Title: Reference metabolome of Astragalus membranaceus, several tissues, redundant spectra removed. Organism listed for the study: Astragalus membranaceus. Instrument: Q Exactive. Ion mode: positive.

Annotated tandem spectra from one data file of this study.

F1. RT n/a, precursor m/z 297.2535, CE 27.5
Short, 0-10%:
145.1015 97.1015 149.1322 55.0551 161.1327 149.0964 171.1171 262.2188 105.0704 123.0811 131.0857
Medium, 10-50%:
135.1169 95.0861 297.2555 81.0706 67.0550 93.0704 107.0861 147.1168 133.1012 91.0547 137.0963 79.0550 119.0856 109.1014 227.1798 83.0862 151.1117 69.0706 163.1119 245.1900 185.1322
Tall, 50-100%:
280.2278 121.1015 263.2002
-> Tentative composition C17H33N2O2+.
Peaks:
  297.2555 = C17H33N2O2+ precursor
  280.2278 = C17H30NO2+ (NH3 lost)
  163.1119 = C11H15O+ (C6H18N2O lost)
  161.1327 = C12H17+ (C5H16N2O2 lost)
  151.1117 = C10H15O+ (C7H18N2O lost)
  149.1322 = C11H17+ (C6H16N2O2 lost)
  149.0964 = C10H13O+ (C7H20N2O lost)
  147.1168 = C11H15+ (C6H18N2O2 lost)
  145.1015 = C11H13+ (C6H20N2O2 lost)
  137.0963 = C9H13O+ (C8H20N2O lost)
  135.1169 = C10H15+ (C7H18N2O2 lost)
  133.1012 = C10H13+ (C7H20N2O2 lost)
  131.0857 = C10H11+ (C7H22N2O2 lost)
  123.0811 = C8H11O+ (C9H22N2O lost)
  121.1015 = C9H13+ (C8H20N2O2 lost)
  119.0856 = C9H11+ (C8H22N2O2 lost)
  109.1014 = C8H13+ (C9H20N2O2 lost)
  107.0861 = C8H11+ (C9H22N2O2 lost)
  105.0704 = C8H9+ (C9H24N2O2 lost)
  97.1015 = C7H13+
  95.0861 = C7H11+
  93.0704 = C7H9+
  91.0547 = C7H7+
  83.0862 = C6H11+
  81.0706 = C6H9+
  79.0550 = C6H7+
  69.0706 = C5H9+
  67.0550 = C5H7+
  55.0551 = C4H7+
Possible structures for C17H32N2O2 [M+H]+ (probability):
  heptadec-5-enediamide, NC(=O)CCCC=CCCCCCCCCCCC(N)=O (0.44)
  not listed (0.56)

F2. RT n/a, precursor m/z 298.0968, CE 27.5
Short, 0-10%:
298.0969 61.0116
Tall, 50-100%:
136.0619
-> 5'-methylthioadenosine, C11H15N5O3S, [M+H]+, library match (level 2). SMILES CSCC1OC(n2cnc3c(N)ncnc32)C(O)C1O Stereochemistry is not determined.
Peaks:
  298.0969 = C11H16N5O3S+ precursor
  136.0619 = C5H6N5+ protonated adenine
  61.0116 = C2H5S+

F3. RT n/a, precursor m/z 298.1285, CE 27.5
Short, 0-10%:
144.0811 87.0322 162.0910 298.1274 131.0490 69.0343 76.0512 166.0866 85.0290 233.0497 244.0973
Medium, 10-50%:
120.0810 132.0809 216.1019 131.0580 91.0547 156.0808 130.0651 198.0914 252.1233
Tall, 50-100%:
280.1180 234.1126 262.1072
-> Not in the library, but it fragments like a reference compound (O=CC(NC(Cc1ccccc1)C(=O)O)C(O)C(O)C(O)CO) offset by -30.0106 = -CH2O. (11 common, 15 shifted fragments) So [M+H]+ of C14H19NO6. Treat the relationship as a lead only.
Peaks:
  298.1274 = C14H20NO6+ precursor
  280.1180 = C14H18NO5+ (H2O lost)
  262.1072 = C14H16NO4+ (2 H2O lost)
  252.1233 = C13H18NO4+ (CH2O2 lost)
  244.0973 = C14H14NO3+ (3 H2O lost)
  234.1126 = C13H16NO3+ (CH2O2 + H2O lost)
  216.1019 = C13H14NO2+ (CH6O4 lost)
  198.0914 = C13H12NO+ (CH8O5 lost)
  166.0866 = C9H12NO2+ (C5H8O4 lost)
  162.0910 = C10H12NO+ (C4H8O5 lost)
  156.0808 = C11H10N+ (C3H10O6 lost)
  144.0811 = C10H10N+ (C4H10O6 lost)
  132.0809 = C9H10N+ (C5H10O6 lost)
  131.0490 = C9H7O+ (C5H13NO5 lost)
  130.0651 = C9H8N+ (C5H12O6 lost)
  120.0810 = C8H10N+ (C6H10O6 lost)
  91.0547 = C7H7+
  85.0290 = C4H5O2+
  69.0343 = C4H5O+

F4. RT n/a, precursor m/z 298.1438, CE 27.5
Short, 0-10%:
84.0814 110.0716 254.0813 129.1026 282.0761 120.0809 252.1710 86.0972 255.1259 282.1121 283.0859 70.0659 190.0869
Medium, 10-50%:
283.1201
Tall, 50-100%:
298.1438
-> The ion is C18H20NO3+.
Peaks:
  298.1438 = C18H20NO3+ precursor
  283.1201 = C17H17NO3+•
  282.1121 = C17H16NO3+ (CH4 lost)
  254.0813 = C15H12NO3+ (C3H8 lost)
  190.0869 = C11H12NO2+ (C7H8O lost)
  120.0809 = C8H10N+ (C10H10O3 lost)
  86.0972 = C5H12N+
  84.0814 = C5H10N+
  70.0659 = C4H8N+
Possible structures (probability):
  COc1cc2c(cc1O)C(Cc1ccc(O)cc1)=[N+](C)CC2 as [M]+ (0.30)
  4-[(6,7-dimethoxy-3,4-dihydroisoquinolin-1-yl)methyl]phenol, COc1cc2c(cc1OC)C(Cc1ccc(O)cc1)=NCC2 as [M+H]+ (0.05)
  COc1ccc(CC2=NCCc3cc(OC)c(O)cc32)cc1 as [M+H]+ (in silico) (0.04)
  COc1ccc(CC2=NCCc3cc(O)c(OC)cc32)cc1 as [M+H]+ (0.04)
  not listed (0.57)

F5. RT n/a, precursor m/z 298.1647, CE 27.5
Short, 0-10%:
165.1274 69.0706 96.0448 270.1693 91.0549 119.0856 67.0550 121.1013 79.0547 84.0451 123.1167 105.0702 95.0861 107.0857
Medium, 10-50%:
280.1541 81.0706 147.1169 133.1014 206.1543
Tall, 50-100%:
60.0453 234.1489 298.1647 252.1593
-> The ion is C15H24NO5+.
Peaks:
  298.1647 = C15H24NO5+ precursor
  280.1541 = C15H22NO4+ (H2O lost)
  252.1593 = C14H22NO3+ (CH2O2 lost)
  234.1489 = C14H20NO2+ (CH2O2 + H2O lost)
  206.1543 = C13H20NO+ (C2H4O4 lost)
  165.1274 = C11H17O+ (C4H7NO4 lost)
  147.1169 = C11H15+ (C4H9NO5 lost)
  133.1014 = C10H13+ (C5H11NO5 lost)
  123.1167 = C9H15+ (C6H9NO5 lost)
  121.1013 = C9H13+ (C6H11NO5 lost)
  119.0856 = C9H11+ (C6H13NO5 lost)
  107.0857 = C8H11+ (C7H13NO5 lost)
  105.0702 = C8H9+ (C7H15NO5 lost)
  96.0448 = C5H6NO+
  95.0861 = C7H11+
  91.0549 = C7H7+
  84.0451 = C4H6NO+
  81.0706 = C6H9+
  79.0547 = C6H7+
  69.0706 = C5H9+
  67.0550 = C5H7+
  60.0453 = C2H6NO+

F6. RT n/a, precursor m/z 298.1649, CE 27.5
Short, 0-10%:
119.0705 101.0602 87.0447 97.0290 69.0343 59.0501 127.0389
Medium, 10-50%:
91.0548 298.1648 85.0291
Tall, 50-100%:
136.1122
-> Ion C15H24NO5+, likely [M+H]+ of C15H23NO5; structure open.
Peaks:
  298.1648 = C15H24NO5+ precursor
  136.1122 = C9H14N+ (C6H10O5 lost)
  127.0389 = C6H7O3+ (C9H17NO2 lost)
  119.0705 = C5H11O3+ (C10H13NO2 lost)
  101.0602 = C5H9O2+ (C10H15NO3 lost)
  97.0290 = C5H5O2+
  91.0548 = C7H7+
  87.0447 = C4H7O2+
  85.0291 = C4H5O2+
  69.0343 = C4H5O+
  59.0501 = C3H7O+
Possible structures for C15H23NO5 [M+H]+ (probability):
  2-(hydroxymethyl)-6-(3-phenylpropylamino)oxane-3,4,5-triol, OCC1OC(NCCCc2ccccc2)C(O)C(O)C1O (0.26)
  CC(Cc1ccccc1)NC1OC(CO)C(O)C(O)C1O (0.08)
  OCC1OC(CO)(NCCCc2ccccc2)C(O)C1O (0.05)
  not listed (0.61)

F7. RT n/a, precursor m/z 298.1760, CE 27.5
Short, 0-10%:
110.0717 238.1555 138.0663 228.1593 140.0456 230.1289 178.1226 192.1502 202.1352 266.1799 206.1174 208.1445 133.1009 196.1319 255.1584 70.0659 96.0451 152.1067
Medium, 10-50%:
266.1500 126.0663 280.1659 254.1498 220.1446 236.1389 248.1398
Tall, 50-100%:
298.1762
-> Ion C14H24N3O4+, likely [M+H]+ of C14H23N3O4; structure open.
Peaks:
  298.1762 = C14H24N3O4+ precursor
  280.1659 = C14H22N3O3+ (H2O lost)
  266.1500 = C13H20N3O3+ (CH4O lost)
  254.1498 = C12H20N3O3+ (C2H4O lost)
  248.1398 = C13H18N3O2+ (CH6O2 lost)
  238.1555 = C12H20N3O2+ (C2H4O2 lost)
  236.1389 = C12H18N3O2+ (C2H6O2 lost)
  230.1289 = C13H16N3O+ (CH8O3 lost)
  228.1593 = C12H22NO3+ (C2H2N2O lost)
  220.1446 = C12H18N3O+ (C2H6O3 lost)
  208.1445 = C11H18N3O+ (C3H6O3 lost)
  206.1174 = C12H16NO2+ (C2H8N2O2 lost)
  202.1352 = C12H16N3+ (C2H8O4 lost)
  192.1502 = C11H18N3+ (C3H6O4 lost)
  178.1226 = C11H16NO+ (C3H8N2O3 lost)
  152.1067 = C9H14NO+ (C5H10N2O3 lost)
  140.0456 = C5H6N3O2+ (C9H18O2 lost)
  138.0663 = C6H8N3O+ (C8H16O3 lost)
  133.1009 = C10H13+ (C4H11N3O4 lost)
  126.0663 = C5H8N3O+ (C9H16O3 lost)
  110.0717 = C5H8N3+ (C9H16O4 lost)
  96.0451 = C5H6NO+
  70.0659 = C4H8N+

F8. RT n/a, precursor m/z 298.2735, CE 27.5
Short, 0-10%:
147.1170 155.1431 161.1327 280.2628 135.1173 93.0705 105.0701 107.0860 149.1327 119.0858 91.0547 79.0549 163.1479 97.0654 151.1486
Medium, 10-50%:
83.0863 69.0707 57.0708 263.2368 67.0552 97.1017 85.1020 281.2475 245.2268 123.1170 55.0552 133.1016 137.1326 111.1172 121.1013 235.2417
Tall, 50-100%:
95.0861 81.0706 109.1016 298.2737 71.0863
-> The ion is C18H36NO2+.
Peaks:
  298.2737 = C18H36NO2+ precursor
  281.2475 = C18H33O2+ (NH3 lost)
  263.2368 = C18H31O+ (H2O + NH3 lost)
  245.2268 = C18H29+ (2 H2O + NH3 lost)
  235.2417 = C17H31+ (CH5NO2 lost)
  163.1479 = C12H19+ (C6H17NO2 lost)
  161.1327 = C12H17+ (C6H19NO2 lost)
  155.1431 = C10H19O+ (C8H17NO lost)
  151.1486 = C11H19+ (C7H17NO2 lost)
  149.1327 = C11H17+ (C7H19NO2 lost)
  147.1170 = C11H15+ (C7H21NO2 lost)
  137.1326 = C10H17+ (C8H19NO2 lost)
  135.1173 = C10H15+ (C8H21NO2 lost)
  133.1016 = C10H13+ (C8H23NO2 lost)
  123.1170 = C9H15+ (C9H21NO2 lost)
  121.1013 = C9H13+ (C9H23NO2 lost)
  119.0858 = C9H11+ (C9H25NO2 lost)
  111.1172 = C8H15+ (C10H21NO2 lost)
  109.1016 = C8H13+ (C10H23NO2 lost)
  107.0860 = C8H11+ (C10H25NO2 lost)
  105.0701 = C8H9+ (C10H27NO2 lost)
  97.1017 = C7H13+
  97.0654 = C6H9O+
  95.0861 = C7H11+
  93.0705 = C7H9+
  91.0547 = C7H7+
  85.1020 = C6H13+
  83.0863 = C6H11+
  81.0706 = C6H9+
  79.0549 = C6H7+
  71.0863 = C5H11+
  69.0707 = C5H9+
  67.0552 = C5H7+
  57.0708 = C4H9+
  55.0552 = C4H7+

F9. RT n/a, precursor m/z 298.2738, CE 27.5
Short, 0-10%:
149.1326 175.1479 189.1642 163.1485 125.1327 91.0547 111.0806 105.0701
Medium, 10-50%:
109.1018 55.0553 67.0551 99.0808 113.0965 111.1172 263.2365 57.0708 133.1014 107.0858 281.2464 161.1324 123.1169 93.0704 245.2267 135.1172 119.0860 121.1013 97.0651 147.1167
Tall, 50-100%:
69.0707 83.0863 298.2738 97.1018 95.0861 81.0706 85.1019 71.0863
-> The ion is C18H36NO2+.
Peaks:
  298.2738 = C18H36NO2+ precursor
  263.2365 = C18H31O+ (H2O + NH3 lost)
  245.2267 = C18H29+ (2 H2O + NH3 lost)
  163.1485 = C12H19+ (C6H17NO2 lost)
  161.1324 = C12H17+ (C6H19NO2 lost)
  149.1326 = C11H17+ (C7H19NO2 lost)
  147.1167 = C11H15+ (C7H21NO2 lost)
  135.1172 = C10H15+ (C8H21NO2 lost)
  133.1014 = C10H13+ (C8H23NO2 lost)
  125.1327 = C9H17+ (C9H19NO2 lost)
  123.1169 = C9H15+ (C9H21NO2 lost)
  121.1013 = C9H13+ (C9H23NO2 lost)
  119.0860 = C9H11+ (C9H25NO2 lost)
  113.0965 = C7H13O+ (C11H23NO lost)
  111.1172 = C8H15+ (C10H21NO2 lost)
  111.0806 = C7H11O+ (C11H25NO lost)
  109.1018 = C8H13+ (C10H23NO2 lost)
  107.0858 = C8H11+ (C10H25NO2 lost)
  105.0701 = C8H9+ (C10H27NO2 lost)
  99.0808 = C6H11O+ (C12H25NO lost)
  97.1018 = C7H13+
  97.0651 = C6H9O+
  95.0861 = C7H11+
  93.0704 = C7H9+
  91.0547 = C7H7+
  85.1019 = C6H13+
  83.0863 = C6H11+
  81.0706 = C6H9+
  71.0863 = C5H11+
  69.0707 = C5H9+
  67.0551 = C5H7+
  57.0708 = C4H9+
  55.0553 = C4H7+

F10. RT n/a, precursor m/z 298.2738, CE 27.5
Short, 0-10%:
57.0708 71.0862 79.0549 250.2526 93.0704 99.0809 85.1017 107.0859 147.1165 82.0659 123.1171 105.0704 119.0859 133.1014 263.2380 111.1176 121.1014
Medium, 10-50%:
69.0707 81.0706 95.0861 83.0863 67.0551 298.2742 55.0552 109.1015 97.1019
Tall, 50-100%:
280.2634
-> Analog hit: SPB 17:1;O2 | [M+H]+ | delta +12.0000 | +C. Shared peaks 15, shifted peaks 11. Formula C18H35NO2, [M+H]+. The link is tentative.
Peaks:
  298.2742 = C18H36NO2+ precursor
  280.2634 = C18H34NO+ (H2O lost)
  250.2526 = C17H32N+ (CH4O2 lost)
  147.1165 = C11H15+ (C7H21NO2 lost)
  133.1014 = C10H13+ (C8H23NO2 lost)
  123.1171 = C9H15+ (C9H21NO2 lost)
  121.1014 = C9H13+ (C9H23NO2 lost)
  119.0859 = C9H11+ (C9H25NO2 lost)
  111.1176 = C8H15+ (C10H21NO2 lost)
  109.1015 = C8H13+ (C10H23NO2 lost)
  107.0859 = C8H11+ (C10H25NO2 lost)
  105.0704 = C8H9+ (C10H27NO2 lost)
  97.1019 = C7H13+
  95.0861 = C7H11+
  93.0704 = C7H9+
  85.1017 = C6H13+
  83.0863 = C6H11+
  82.0659 = C5H8N+
  81.0706 = C6H9+
  79.0549 = C6H7+
  71.0862 = C5H11+
  69.0707 = C5H9+
  67.0551 = C5H7+
  57.0708 = C4H9+
  55.0552 = C4H7+

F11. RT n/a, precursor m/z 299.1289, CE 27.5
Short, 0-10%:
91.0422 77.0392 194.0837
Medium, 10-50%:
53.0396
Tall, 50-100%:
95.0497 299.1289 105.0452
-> [M]+, C19H15N4, c1ccc(-c2nn(-c3ccccc3)[n+](-c3ccccc3)n2)cc1, Triphenyltetrazolium [level 2].
Peaks:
  299.1289 = C19H15N4+ precursor
  105.0452 = C6H5N2+ (C13H10N2 lost)
  77.0392 = C6H5+ phenyl
  53.0396 = C4H5+

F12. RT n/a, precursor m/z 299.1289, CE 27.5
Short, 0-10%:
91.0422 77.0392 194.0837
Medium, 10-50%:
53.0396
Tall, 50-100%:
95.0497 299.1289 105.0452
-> Level 2: Triphenyltetrazolium | C19H15N4 | [M]+ | c1ccc(-c2nn(-c3ccccc3)[n+](-c3ccccc3)n2)cc1.
Peaks:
  299.1289 = C19H15N4+ precursor
  105.0452 = C6H5N2+ (C13H10N2 lost)
  77.0392 = C6H5+ phenyl
  53.0396 = C4H5+

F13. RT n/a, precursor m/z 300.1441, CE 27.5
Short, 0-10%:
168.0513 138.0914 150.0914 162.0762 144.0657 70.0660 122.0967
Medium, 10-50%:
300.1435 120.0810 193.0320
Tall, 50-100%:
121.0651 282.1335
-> Ion C14H22NO6+, likely [M+H]+ of C14H21NO6; structure open.
Peaks:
  300.1435 = C14H22NO6+ precursor
  282.1335 = C14H20NO5+ (H2O lost)
  168.0513 = C4H10NO6+ (C10H12 lost)
  162.0762 = C6H12NO4+ (C8H10O2 lost)
  150.0914 = C9H12NO+ (C5H10O5 lost)
  144.0657 = C6H10NO3+ (C8H12O3 lost)
  138.0914 = C8H12NO+ (C6H10O5 lost)
  122.0967 = C8H12N+ (C6H10O6 lost)
  121.0651 = C8H9O+ (C6H13NO5 lost)
  120.0810 = C8H10N+ (C6H12O6 lost)
  70.0660 = C4H8N+
Possible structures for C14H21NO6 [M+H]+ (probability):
  Oc1ccc(CCNCC2(O)OCC(O)C(O)C2O)cc1 (in silico) (0.06)
  OCC1OC(O)(CNCCc2ccc(O)cc2)C(O)C1O (in silico) (0.05)
  not listed (0.89)

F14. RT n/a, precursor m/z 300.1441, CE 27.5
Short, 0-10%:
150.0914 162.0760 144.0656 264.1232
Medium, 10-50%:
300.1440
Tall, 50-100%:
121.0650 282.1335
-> Ion C14H22NO6+, likely [M+H]+ of C14H21NO6; structure open.
Peaks:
  300.1440 = C14H22NO6+ precursor
  282.1335 = C14H20NO5+ (H2O lost)
  264.1232 = C14H18NO4+ (2 H2O lost)
  162.0760 = C6H12NO4+ (C8H10O2 lost)
  150.0914 = C9H12NO+ (C5H10O5 lost)
  144.0656 = C6H10NO3+ (C8H12O3 lost)
  121.0650 = C8H9O+ (C6H13NO5 lost)
Possible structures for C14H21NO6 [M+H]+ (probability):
  Oc1ccc(CCNCC2(O)OCC(O)C(O)C2O)cc1 (in silico) (0.06)
  OCC1OC(O)(CNCCc2ccc(O)cc2)C(O)C1O (in silico) (0.05)
  not listed (0.89)

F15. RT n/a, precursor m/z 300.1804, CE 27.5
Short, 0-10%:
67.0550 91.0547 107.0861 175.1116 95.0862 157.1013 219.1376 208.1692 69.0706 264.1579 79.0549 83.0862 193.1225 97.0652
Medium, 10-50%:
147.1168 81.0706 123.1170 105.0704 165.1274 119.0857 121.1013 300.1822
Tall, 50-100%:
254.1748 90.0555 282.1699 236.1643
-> The ion is C15H26NO5+. Class: Carboxylic acids and derivatives.
Peaks:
  300.1822 = C15H26NO5+ precursor
  282.1699 = C15H24NO4+ (H2O lost)
  254.1748 = C14H24NO3+ (CH2O2 lost)
  236.1643 = C14H22NO2+ (CH2O2 + H2O lost)
  219.1376 = C14H19O2+ (CH7NO3 lost)
  208.1692 = C13H22NO+ (C2H4O4 lost)
  193.1225 = C12H17O2+ (C3H9NO3 lost)
  175.1116 = C12H15O+ (C3H11NO4 lost)
  165.1274 = C11H17O+ (C4H9NO4 lost)
  157.1013 = C12H13+ (C3H13NO5 lost)
  147.1168 = C11H15+ (C4H11NO5 lost)
  123.1170 = C9H15+ (C6H11NO5 lost)
  121.1013 = C9H13+ (C6H13NO5 lost)
  119.0857 = C9H11+ (C6H15NO5 lost)
  107.0861 = C8H11+ (C7H15NO5 lost)
  105.0704 = C8H9+ (C7H17NO5 lost)
  97.0652 = C6H9O+
  95.0862 = C7H11+
  91.0547 = C7H7+
  90.0555 = C3H8NO2+
  83.0862 = C6H11+
  81.0706 = C6H9+
  79.0549 = C6H7+
  69.0706 = C5H9+
  67.0550 = C5H7+

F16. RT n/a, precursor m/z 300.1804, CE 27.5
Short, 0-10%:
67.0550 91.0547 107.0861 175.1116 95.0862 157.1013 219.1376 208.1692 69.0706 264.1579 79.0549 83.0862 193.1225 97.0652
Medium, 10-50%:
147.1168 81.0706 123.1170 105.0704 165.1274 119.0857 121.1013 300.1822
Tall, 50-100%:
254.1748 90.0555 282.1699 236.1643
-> The ion is C15H26NO5+.
Peaks:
  300.1822 = C15H26NO5+ precursor
  282.1699 = C15H24NO4+ (H2O lost)
  254.1748 = C14H24NO3+ (CH2O2 lost)
  236.1643 = C14H22NO2+ (CH2O2 + H2O lost)
  219.1376 = C14H19O2+ (CH7NO3 lost)
  208.1692 = C13H22NO+ (C2H4O4 lost)
  193.1225 = C12H17O2+ (C3H9NO3 lost)
  175.1116 = C12H15O+ (C3H11NO4 lost)
  165.1274 = C11H17O+ (C4H9NO4 lost)
  157.1013 = C12H13+ (C3H13NO5 lost)
  147.1168 = C11H15+ (C4H11NO5 lost)
  123.1170 = C9H15+ (C6H11NO5 lost)
  121.1013 = C9H13+ (C6H13NO5 lost)
  119.0857 = C9H11+ (C6H15NO5 lost)
  107.0861 = C8H11+ (C7H15NO5 lost)
  105.0704 = C8H9+ (C7H17NO5 lost)
  97.0652 = C6H9O+
  95.0862 = C7H11+
  91.0547 = C7H7+
  90.0555 = C3H8NO2+
  83.0862 = C6H11+
  81.0706 = C6H9+
  79.0549 = C6H7+
  69.0706 = C5H9+
  67.0550 = C5H7+

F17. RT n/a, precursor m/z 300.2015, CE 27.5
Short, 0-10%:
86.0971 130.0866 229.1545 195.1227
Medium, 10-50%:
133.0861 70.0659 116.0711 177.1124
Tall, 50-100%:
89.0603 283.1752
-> Best structure, with high confidence: Hexaethylene glycol, OCCOCCOCCOCCOCCOCCO (C12H26O7, [M+NH4]+).
Peaks:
  283.1752 = C12H27O7+ (NH3 lost)
  195.1227 = C8H19O5+ (*OCCOCCOCCOCCO)
  133.0861 = C6H13O3+ (*CCOCCOCCO)
  89.0603 = C4H9O2+ (*CCOCCO)
Possible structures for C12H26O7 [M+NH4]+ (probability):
  Hexaethylene glycol, OCCOCCOCCOCCOCCOCCO (0.98)
  not listed (0.02)

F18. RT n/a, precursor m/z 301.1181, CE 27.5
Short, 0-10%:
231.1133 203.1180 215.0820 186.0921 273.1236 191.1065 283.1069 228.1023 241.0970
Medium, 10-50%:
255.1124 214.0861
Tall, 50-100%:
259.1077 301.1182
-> The ion is C16H17N2O4+.
Peaks:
  301.1182 = C16H17N2O4+ precursor
  273.1236 = C15H17N2O3+ (CO lost)
  259.1077 = C14H15N2O3+ (C2H2O lost)
  255.1124 = C15H15N2O2+ (CH2O2 lost)
  241.0970 = C14H13N2O2+ (C2H4O2 lost)
  231.1133 = C13H15N2O2+ (C3H2O2 lost)
  228.1023 = C14H14NO2+ (C2H3NO2 lost)
  215.0820 = C12H11N2O2+ (C4H6O2 lost)
  214.0861 = C13H12NO2+ (C3H5NO2 lost)
  203.1180 = C12H15N2O+ (C4H2O3 lost)
  191.1065 = C12H15O2+ (C4H2N2O2 lost)
  186.0921 = C12H12NO+ (C4H5NO3 lost)
